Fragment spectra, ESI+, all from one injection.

{"spectrum": 1, "precursorCharge": "1+", "pepmass": 707.5643, "mzs": [365.276, 707.566, 366.283, 240.232, 262.212, 307.271, 308.274], "intensities": [100.0, 46.9, 15.6, 10.7, 10.5, 10.2, 4.3], "label": ["", "C38H76N4NaO6+ precursor", "", "C15H30NO+", "", "", ""]}
Result: Composition C38H76N4NaO6+; not identified further. Likely class: Carboxylic acids and derivatives. It comes off at 4.7 min.

{"spectrum": 2, "precursorCharge": "1+", "pepmass": 589.3791, "mzs": [277.182, 221.119, 207.104, 193.089, 179.074, 111.116, 235.136, 139.148, 97.101, 295.191, 125.133, 278.188, 225.118, 113.133, 195.212, 180.076, 85.102, 222.126], "intensities": [100.0, 60.8, 42.3, 37.4, 32.5, 21.6, 21.4, 20.3, 18.9, 18.5, 13.3, 11.6, 11.3, 9.4, 7.7, 7.4, 7.0, 6.4], "label": ["", "C10H21O3S+", "C9H19O3S+", "C8H17O3S+", "C7H15O3S+", "C8H15+", "C11H23O3S+", "C10H19+", "C7H13+", "", "C9H17+", "", "", "C8H17+", "C14H27+", "", "C6H13+", ""]}
Result: Composition C28H61O8S2+; not identified further. It comes off at 4.8 min.

{"spectrum": 3, "precursorCharge": "1+", "pepmass": 286.1426, "mzs": [286.143, 201.054, 240.231, 202.056, 241.235, 135.044, 173.061], "intensities": [100.0, 41.5, 21.8, 4.9, 3.6, 3.6, 2.3], "label": ["C17H20NO3+ precursor", "C12H9O3+ (C5H11N lost)", "", "", "", "C8H7O2+", "C11H9O2+"]}
Result: Composition C17H20NO3+; not identified further. Likely class: Benzodioxoles. It comes off at 5.0 min.

{"spectrum": 4, "precursorCharge": "1+", "pepmass": 295.2261, "mzs": [295.224, 277.216, 189.113, 201.174, 93.070, 196.143, 191.144, 95.085, 259.213, 261.218, 159.117, 249.213, 177.125, 141.090, 91.052, 163.111, 118.073, 131.086], "intensities": [100.0, 96.3, 33.6, 20.5, 19.3, 18.8, 17.8, 17.6, 16.4, 16.4, 15.2, 14.6, 13.7, 13.1, 11.9, 11.9, 11.7, 11.1], "label": ["C18H31O3+ precursor", "C18H29O2+ (H2O lost)", "", "", "C7H9+", "", "C13H19O+", "C7H11+", "", "", "C12H15+", "", "", "C8H13O2+", "", "C11H15O+", "", "C10H11+"]}
Result: Composition C18H31O3+; not identified further. It comes off at 5.3 min.

{"spectrum": 5, "precursorCharge": "1+", "pepmass": 344.3150, "mzs": [308.294, 326.306, 344.314, 278.285, 309.299, 240.230, 306.280, 288.272], "intensities": [100.0, 26.2, 23.8, 20.4, 17.0, 7.6, 5.4, 4.4], "label": ["C20H38NO+ (2 H2O lost)", "C20H40NO2+ (H2O lost)", "C20H42NO3+ precursor", "C19H36N+ (CH6O3 lost)", "", "C15H30NO+", "", ""]}
Result: Likely formula C20H41NO3 ([M+H]+, ion C20H42NO3+). It comes off at 5.5 min.

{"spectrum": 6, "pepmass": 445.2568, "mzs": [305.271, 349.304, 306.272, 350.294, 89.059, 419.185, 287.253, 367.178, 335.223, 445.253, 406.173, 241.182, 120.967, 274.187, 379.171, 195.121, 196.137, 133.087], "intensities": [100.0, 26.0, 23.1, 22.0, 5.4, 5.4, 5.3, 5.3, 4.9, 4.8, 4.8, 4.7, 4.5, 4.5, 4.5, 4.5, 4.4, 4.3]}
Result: Not annotated. It comes off at 5.6 min.

{"spectrum": 7, "precursorCharge": "1+", "pepmass": 245.1747, "mzs": [217.144, 245.176, 218.147, 171.139, 153.091, 199.134, 125.097, 97.102, 203.128], "intensities": [100.0, 15.1, 15.0, 8.5, 7.8, 7.6, 7.5, 6.8, 5.3], "label": ["C11H21O4+ (C2H4 lost)", "C13H25O4+ precursor", "", "C10H19O2+ (C3H6O2 lost)", "", "C11H19O3+ (C2H6O lost)", "C8H13O+", "C7H13+", ""]}
Result: Formula C13H24O4, ion [M+H]+. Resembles Diethyl azelate (C(CCCCCC(=O)OCC)CC(=O)OCC) but not peak for peak; possibly an isomer. Compound class: Fatty Acyls. It comes off at 5.7 min.

{"spectrum": 8, "precursorCharge": "1+", "pepmass": 490.3025, "mzs": [393.323, 410.348, 394.323, 411.351, 133.086, 239.145, 177.111], "intensities": [100.0, 48.3, 21.8, 14.9, 11.0, 6.5, 4.6], "label": ["C21H45O6+ (H3NO3S lost)", "", "", "", "C6H13O3+", "C14H23OS+", "C8H17O4+"]}
Result: Likely formula C21H44O9S ([M+NH4]+, ion C21H48NO9S+). Likely class: Organic sulfuric acids and derivatives. It comes off at 5.7 min.
Possible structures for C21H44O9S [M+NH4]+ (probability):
- CCCCCCCCCCCOCCOCCOCCOCCOCCOS(=O)(=O)O (in silico) (0.17)
- something else (0.83)

{"spectrum": 9, "precursorCharge": "1+", "pepmass": 473.2782, "mzs": [393.323, 239.151, 394.328, 89.059, 243.235, 221.133], "intensities": [100.0, 19.6, 17.5, 9.2, 7.2, 4.4], "label": ["C21H45O6+ (SO3 lost)", "", "", "C4H9O2+", "", "C17H17+"]}
Result: Composition C21H45O9S+; not identified further. Another ion of the same compound would help confirm this. It comes off at 5.7 min.

{"spectrum": 10, "precursorCharge": "1+", "pepmass": 319.2828, "mzs": [151.097, 319.282, 133.089, 89.060, 261.223, 262.189, 95.086, 223.166, 152.100, 185.136, 141.087, 122.099, 229.152, 191.184, 107.069, 242.216, 165.127, 161.125], "intensities": [100.0, 48.5, 20.7, 19.1, 17.3, 11.0, 10.9, 10.4, 10.0, 9.9, 9.2, 8.9, 8.9, 8.4, 8.1, 8.1, 7.6, 6.2], "label": ["C6H15O4+", "C18H39O4+ precursor", "", "", "", "", "C7H11+", "", "", "", "", "", "", "", "", "", "C11H17O+", ""]}
Result: Likely formula C18H38O4 ([M+H]+, ion C18H39O4+). Likely class: Organooxygen compounds. It comes off at 5.9 min.
Possible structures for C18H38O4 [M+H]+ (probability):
- Triethylene Glycol Monododecyl Ether, CCCCCCCCCCCCOCCOCCOCCO (0.18)
- something else (0.82)

{"spectrum": 11, "precursorCharge": "1+", "pepmass": 304.2996, "mzs": [304.299, 212.238, 91.054, 213.239], "intensities": [100.0, 13.6, 9.4, 1.6], "label": ["C21H38N+ precursor", "C14H30N+ (C7H8 lost)", "C7H7+", ""]}
Result: [M]+ of C21H38N: Benzododecinium, CCCCCCCCCCCC[N+](C)(C)Cc1ccccc1, or an isomer much like it. Likely class: Benzene and substituted derivatives. It comes off at 5.9 min.
Possible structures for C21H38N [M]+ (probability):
- Benzododecinium, CCCCCCCCCCCC[N+](C)(C)Cc1ccccc1 (0.96)
- something else (0.04)

{"spectrum": 12, "precursorCharge": "1+", "pepmass": 281.2461, "mzs": [263.236, 245.224, 97.101, 163.150, 111.116, 179.142, 281.249, 264.234, 125.135, 169.128, 83.085, 151.113, 95.086, 175.147, 165.128, 121.101, 140.152, 149.131], "intensities": [100.0, 55.7, 54.2, 30.7, 25.4, 19.3, 19.1, 16.6, 16.6, 16.5, 16.0, 15.5, 15.0, 14.4, 13.0, 13.0, 11.4, 11.3], "label": ["C18H31O+ (H2O lost)", "", "C7H13+", "", "C8H15+", "C12H19O+", "C18H33O2+ precursor", "", "", "", "C6H11+", "C10H15O+", "C7H11+", "", "C11H17O+", "C9H13+", "", ""]}
Result: Composition C18H33O2+; not identified further. Likely class: Fatty Acyls. It comes off at 6.1 min.

{"spectrum": 13, "precursorCharge": "1+", "pepmass": 315.2518, "mzs": [223.204, 297.243, 315.251, 205.193, 241.217, 135.116, 95.086, 224.208, 298.243, 149.131, 123.115, 97.099, 149.057, 242.217, 163.147, 109.097, 97.065, 206.197], "intensities": [100.0, 47.9, 47.1, 44.8, 22.9, 19.2, 18.0, 16.4, 13.0, 11.9, 9.3, 8.5, 7.9, 7.7, 6.8, 5.7, 5.6, 5.6], "label": ["C15H27O+ (C3H8O3 lost)", "C18H33O3+ (H2O lost)", "C18H35O4+ precursor", "", "C15H29O2+ (C3H6O2 lost)", "C10H15+", "C7H11+", "", "", "C11H17+", "", "", "", "", "C12H19+", "", "C6H9O+", ""]}
Result: Likely formula C18H34O4 ([M+H]+, ion C18H35O4+). Likely class: Glycerolipids. It comes off at 6.4 min.

{"spectrum": 14, "precursorCharge": "1+", "pepmass": 297.2420, "mzs": [279.231, 297.241, 280.231, 121.103, 281.248, 183.137, 261.222, 95.085, 123.116, 147.115, 107.087, 277.222, 93.072, 153.126, 141.124, 295.228, 169.153, 170.128], "intensities": [100.0, 56.1, 18.9, 17.9, 13.7, 13.5, 12.3, 11.9, 11.7, 9.5, 9.4, 8.8, 7.4, 7.4, 7.3, 7.2, 6.9, 6.9], "label": ["C18H31O2+ (H2O lost)", "C18H33O3+ precursor", "", "", "", "C11H19O2+", "C18H29O+ (2 H2O lost)", "C7H11+", "C9H15+", "", "", "", "", "", "", "", "", ""]}
Result: Composition C18H33O3+; not identified further. It comes off at 6.5 min.

{"spectrum": 15, "precursorCharge": "1+", "pepmass": 209.1906, "mzs": [209.190, 191.179, 135.117, 95.086, 192.182, 109.102, 121.100, 123.117, 107.082, 111.117, 97.100, 136.119, 139.153, 98.067, 93.070], "intensities": [100.0, 24.5, 7.2, 6.1, 4.3, 3.8, 3.7, 2.6, 2.5, 2.1, 1.8, 1.2, 1.2, 1.1, 1.0], "label": ["C14H25O+ precursor", "C14H23+ (H2O lost)", "C10H15+ (C4H10O lost)", "C7H11+", "", "C8H13+", "C9H13+ (C5H12O lost)", "C9H15+ (C5H10O lost)", "", "C8H15+ (C6H10O lost)", "C7H13+", "", "", "", "C7H9+"]}
Result: Composition C14H25O+; not identified further. Likely class: Fatty Acyls. It comes off at 6.6 min.

{"spectrum": 16, "precursorCharge": "1+", "pepmass": 271.2261, "mzs": [243.195, 211.205, 271.226, 244.197, 191.177, 255.232, 109.099, 209.191, 207.173, 225.186, 97.065, 217.206, 97.101, 197.186, 257.208, 221.191, 193.197, 258.214], "intensities": [100.0, 81.0, 74.8, 46.7, 30.2, 28.9, 27.5, 25.0, 22.1, 19.2, 19.0, 17.5, 16.9, 16.9, 16.9, 15.7, 14.0, 13.8], "label": ["C14H27O3+ (C2H4 lost)", "C14H27O+ (C2H4O2 lost)", "C16H31O3+ precursor", "", "", "", "", "C14H25O+ (C2H6O2 lost)", "C14H23O+ (C2H8O2 lost)", "C14H25O2+ (C2H6O lost)", "C6H9O+", "", "C7H13+", "", "", "C15H25O+ (CH6O2 lost)", "", ""]}
Result: Composition C16H31O3+; not identified further. It comes off at 6.6 min.
Possible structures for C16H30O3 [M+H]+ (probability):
- ethyl 3-oxotetradecanoate, CCCCCCCCCCCC(=O)CC(=O)OCC (0.20)
- ethyl 13-oxotetradecanoate, CCOC(=O)CCCCCCCCCCCC(C)=O (0.04)
- ethyl 8-(3-butyloxiran-2-yl)octanoate, CCCCC1OC1CCCCCCCC(=O)OCC (0.04)
- something else (0.72)

{"spectrum": 17, "precursorCharge": "1+", "pepmass": 255.2305, "mzs": [215.200, 197.188, 255.232, 233.209, 209.190, 95.085, 191.179, 198.192, 89.059, 109.101, 234.209, 101.059, 216.202, 237.221, 125.095, 219.211], "intensities": [100.0, 47.4, 25.9, 25.3, 10.6, 8.1, 7.7, 7.0, 7.0, 6.3, 6.0, 5.9, 4.1, 4.1, 4.0, 4.0], "label": ["C13H27O2+ (C3H4 lost)", "", "C16H31O2+ precursor", "", "C14H25O+ (C2H6O lost)", "C7H11+", "C14H23+ (C2H8O2 lost)", "", "", "C8H13+", "", "C5H9O2+", "", "C16H29O+ (H2O lost)", "C8H13O+", "C16H27+ (2 H2O lost)"]}
Result: Composition C16H31O2+; not identified further. It comes off at 6.7 min.

{"spectrum": 18, "precursorCharge": "1+", "pepmass": 363.3102, "mzs": [363.310, 195.122, 133.086, 89.059, 177.113, 257.247, 107.071, 151.099, 196.128, 361.232, 214.221, 213.221, 275.260, 95.087, 134.093, 90.061, 127.148], "intensities": [100.0, 56.3, 16.5, 14.1, 13.6, 8.7, 5.8, 5.4, 4.7, 3.9, 3.6, 2.6, 2.6, 2.5, 2.5, 2.3, 2.3], "label": ["C20H43O5+ precursor", "C8H19O5+", "", "", "", "C16H33O2+", "", "", "", "", "", "C14H29O+", "", "", "", "", ""]}
Result: Level 3: C20H42O5 | [M+H]+ | 3,6,9,12-Tetraoxatetracosan-1-ol or isomer | CCCCCCCCCCCCOCCOCCOCCOCCO Branching and double-bond position are not determined by this spectrum. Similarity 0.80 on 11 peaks. It comes off at 6.7 min.

{"spectrum": 19, "precursorCharge": "1+", "pepmass": 253.2153, "mzs": [235.204, 253.217, 217.195, 97.101, 236.207, 193.193, 111.116, 183.138, 133.104, 179.143, 165.122, 109.104, 83.084, 125.132, 153.129, 169.121, 137.098, 121.095], "intensities": [100.0, 69.8, 55.5, 23.7, 20.6, 19.1, 15.0, 14.4, 13.1, 12.0, 11.0, 8.6, 8.0, 7.5, 7.3, 7.2, 7.1, 6.9], "label": ["C16H27O+ (H2O lost)", "C16H29O2+ precursor", "C16H25+ (2 H2O lost)", "C7H13+", "", "", "C8H15+", "C11H19O2+ (C5H10 lost)", "", "C12H19O+ (C4H10O lost)", "", "", "", "C9H17+", "", "", "", ""]}
Result: Composition C16H29O2+; not identified further. It comes off at 6.8 min.

{"spectrum": 20, "precursorCharge": "1+", "pepmass": 283.2625, "mzs": [283.261, 237.221, 251.238, 233.226, 219.209, 243.233, 109.102, 107.087, 238.226, 97.100, 121.104, 95.086, 139.113, 135.116, 252.238, 149.131, 171.138, 125.129], "intensities": [100.0, 26.2, 21.4, 20.0, 19.4, 19.1, 9.0, 9.0, 8.9, 8.1, 7.4, 7.3, 7.3, 6.7, 6.4, 5.8, 5.3, 5.2], "label": ["C18H35O2+ precursor", "C16H29O+ (C2H6O lost)", "C17H31O+ (CH4O lost)", "C17H29+ (CH6O2 lost)", "C16H27+ (C2H8O2 lost)", "C15H31O2+ (C3H4 lost)", "C8H13+", "", "", "", "", "C7H11+", "", "C10H15+", "", "C11H17+", "C10H19O2+", ""]}
Result: Composition C18H35O2+; not identified further. Likely class: Fatty Acyls. It comes off at 7.2 min.

{"spectrum": 21, "precursorCharge": "1+", "pepmass": 237.2211, "mzs": [237.221, 219.212, 121.099, 109.101, 149.131, 97.064, 95.086, 135.116, 111.080, 93.067, 107.083, 123.117, 151.146, 163.147, 97.098, 137.129, 220.211, 179.177], "intensities": [100.0, 20.7, 4.7, 3.7, 3.2, 3.1, 3.1, 3.0, 2.6, 2.4, 2.1, 2.0, 1.8, 1.8, 1.7, 1.6, 1.3, 1.2], "label": ["C16H29O+ precursor", "C16H27+ (H2O lost)", "", "C8H13+", "C11H17+ (C5H12O lost)", "C6H9O+", "C7H11+", "C10H15+", "C7H11O+", "", "", "C9H15+", "", "C12H19+ (C4H10O lost)", "", "", "", ""]}
Result: Composition C16H29O+; not identified further. Possibly formed in the source. It comes off at 7.2 min.

{"spectrum": 22, "precursorCharge": "1+", "pepmass": 509.4549, "mzs": [255.231, 237.221, 427.339, 219.212, 256.236, 428.343, 238.227, 149.131, 171.139, 185.152, 135.118, 199.173, 167.143], "intensities": [100.0, 68.2, 53.0, 28.4, 17.6, 14.1, 10.1, 5.1, 5.0, 5.0, 4.8, 4.8, 4.3], "label": ["C16H31O2+", "C16H29O+", "", "C16H27+", "", "", "", "C11H17+", "C10H19O2+", "C11H21O2+", "C10H15+", "", "C11H19O+"]}
Result: Composition C32H61O4+; not identified further. It comes off at 7.3 min.

{"spectrum": 23, "precursorCharge": "1+", "pepmass": 301.2732, "mzs": [283.264, 237.222, 271.227, 238.224, 299.258, 219.211, 272.235, 95.084, 253.214, 123.116, 284.266, 109.101, 99.077, 285.236, 121.100, 254.221, 251.235, 139.113], "intensities": [100.0, 58.6, 49.2, 21.0, 20.6, 16.5, 15.7, 11.5, 10.1, 10.0, 10.0, 9.9, 9.3, 9.1, 8.9, 8.5, 8.3, 8.1], "label": ["C18H35O2+ (H2O lost)", "C16H29O+ (C2H8O2 lost)", "C16H31O3+ (C2H6 lost)", "", "", "C16H27+ (C2H10O3 lost)", "", "", "", "C9H15+", "", "C8H13+", "", "", "C9H13+", "", "C17H31O+ (CH6O2 lost)", "C9H15O+"]}
Result: Likely formula C18H36O3 ([M+H]+, ion C18H37O3+). Likely class: Fatty Acyls. It comes off at 7.3 min.
Possible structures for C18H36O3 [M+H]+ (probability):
- ethyl 16-hydroxyhexadecanoate, CCOC(=O)CCCCCCCCCCCCCCCO (0.06)
- ethyl 3-hydroxyhexadecanoate, CCCCCCCCCCCCCC(O)CC(=O)OCC (0.05)
- something else (0.89)

{"spectrum": 24, "precursorCharge": "1+", "pepmass": 281.2465, "mzs": [263.237, 245.225, 97.100, 281.247, 111.115, 193.161, 264.241, 125.134, 165.128, 153.163, 246.231, 109.101, 175.150, 139.148, 147.114, 95.086, 153.129, 199.170], "intensities": [100.0, 69.8, 53.5, 33.3, 32.4, 30.9, 26.8, 19.7, 16.9, 16.1, 15.6, 15.0, 14.1, 13.7, 11.6, 11.6, 11.3, 11.2], "label": ["C18H31O+ (H2O lost)", "C18H29+ (2 H2O lost)", "C7H13+", "C18H33O2+ precursor", "", "", "", "", "C11H17O+", "C11H21+", "", "C8H13+", "", "C10H19+", "", "C7H11+", "", "C12H23O2+ (C6H10 lost)"]}
Result: Composition C18H33O2+; not identified further. Likely class: Fatty Acyls. It comes off at 7.4 min.

{"spectrum": 25, "precursorCharge": "1+", "pepmass": 263.2367, "mzs": [263.236, 245.227, 95.086, 163.147, 121.098, 175.145, 97.099, 135.115, 105.069, 180.181, 133.108, 91.053, 161.131, 179.178, 149.133, 171.180, 174.138, 220.206], "intensities": [100.0, 32.3, 8.4, 5.2, 5.1, 4.2, 4.2, 3.8, 3.8, 2.8, 2.7, 2.7, 2.6, 2.4, 2.3, 2.1, 2.1, 2.1], "label": ["C18H31O+ precursor", "C18H29+ (H2O lost)", "C7H11+", "C12H19+", "", "", "", "", "C8H9+", "", "", "C7H7+", "", "C13H23+ (C5H8O lost)", "C11H17+", "", "", ""]}
Result: Composition C18H31O+; not identified further. It comes off at 7.5 min.

{"spectrum": 26, "precursorCharge": "1+", "pepmass": 239.2363, "mzs": [95.086, 239.235, 85.101, 109.101, 123.116, 81.069, 83.083, 97.100, 125.133, 209.193, 96.089, 137.134, 98.104, 86.103, 124.123, 111.116, 221.228, 163.077], "intensities": [100.0, 79.8, 78.4, 70.0, 47.4, 47.2, 33.2, 29.6, 21.5, 18.8, 18.4, 17.0, 9.1, 7.7, 7.6, 7.3, 6.6, 6.5], "label": ["C7H11+", "C16H31O+ precursor", "C6H13+", "C8H13+", "C9H15+", "C6H9+", "", "C7H13+", "C9H17+", "", "", "", "", "", "", "C8H15+", "C16H29+ (H2O lost)", ""]}
Result: Composition C16H31O+; not identified further. Likely class: Fatty Acyls. It comes off at 7.6 min.

{"spectrum": 27, "precursorCharge": "1+", "pepmass": 298.2744, "mzs": [257.246, 239.236, 275.258, 258.249, 240.239, 95.086], "intensities": [100.0, 48.5, 20.2, 19.3, 9.1, 4.5], "label": ["C16H33O2+ (C2H3N lost)", "C16H31O+ (C2H5NO lost)", "", "", "", "C7H11+"]}
Result: Composition C18H36NO2+; not identified further. It comes off at 7.7 min.

{"spectrum": 28, "precursorCharge": "1+", "pepmass": 565.5185, "mzs": [265.252, 283.262, 247.240, 266.254, 284.266, 529.496, 547.506, 163.147, 185.154, 167.142, 199.167, 213.184, 548.511, 248.247, 530.499], "intensities": [100.0, 89.7, 24.5, 20.3, 17.6, 8.6, 7.6, 5.3, 5.1, 4.9, 4.7, 4.3, 4.2, 4.1, 4.1], "label": ["C18H33O+", "C18H35O2+", "C18H31+", "", "", "C36H65O2+ (2 H2O lost)", "C36H67O3+ (H2O lost)", "C12H19+", "C11H21O2+", "", "", "C13H25O2+", "", "", ""]}
Result: Composition C36H69O4+; not identified further. Likely class: Fatty Acyls. It comes off at 7.8 min.

{"spectrum": 29, "precursorCharge": "1+", "pepmass": 312.2879, "mzs": [271.262, 253.253, 97.100, 272.266, 289.273, 254.250, 95.087, 235.239, 123.117, 109.100, 125.133], "intensities": [100.0, 27.4, 11.5, 10.8, 9.3, 7.5, 6.8, 6.5, 6.5, 5.9, 4.9], "label": ["C17H35O2+ (C2H3N lost)", "C17H33O+ (C2H5NO lost)", "C7H13+", "", "", "C16H32NO+ (C3H6O lost)", "C7H11+", "", "C9H15+", "C8H13+", "C9H17+"]}
Result: Composition C19H38NO2+; not identified further. It comes off at 7.9 min.

{"spectrum": 30, "precursorCharge": "1+", "pepmass": 309.2777, "mzs": [291.269, 97.102, 273.258, 111.117, 309.276, 125.129, 95.086, 292.272, 165.128, 175.147, 249.253, 147.119, 149.137, 307.233, 93.071, 207.174, 161.136, 225.185], "intensities": [100.0, 78.4, 49.3, 43.6, 43.3, 40.9, 39.6, 32.4, 30.7, 27.5, 19.2, 18.8, 16.6, 16.2, 15.5, 15.2, 14.3, 14.2], "label": ["C20H35O+ (H2O lost)", "C7H13+", "C20H33+ (2 H2O lost)", "C8H15+", "C20H37O2+ precursor", "", "C7H11+", "", "C11H17O+", "", "", "", "", "", "", "C14H23O+", "", "C14H25O2+ (C6H12 lost)"]}
Result: Composition C20H37O2+; not identified further. It comes off at 8.0 min.

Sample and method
Source: Homo sapiens
MS platform: maXis
Preparation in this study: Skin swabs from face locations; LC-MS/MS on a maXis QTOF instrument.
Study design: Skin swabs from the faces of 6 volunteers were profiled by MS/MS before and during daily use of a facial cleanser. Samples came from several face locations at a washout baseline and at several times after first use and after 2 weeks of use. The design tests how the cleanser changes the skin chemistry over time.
Time: day 14, 84 hours after use
Treatment: Colgate facial cleanser
Material: facial skin swab
Dataset: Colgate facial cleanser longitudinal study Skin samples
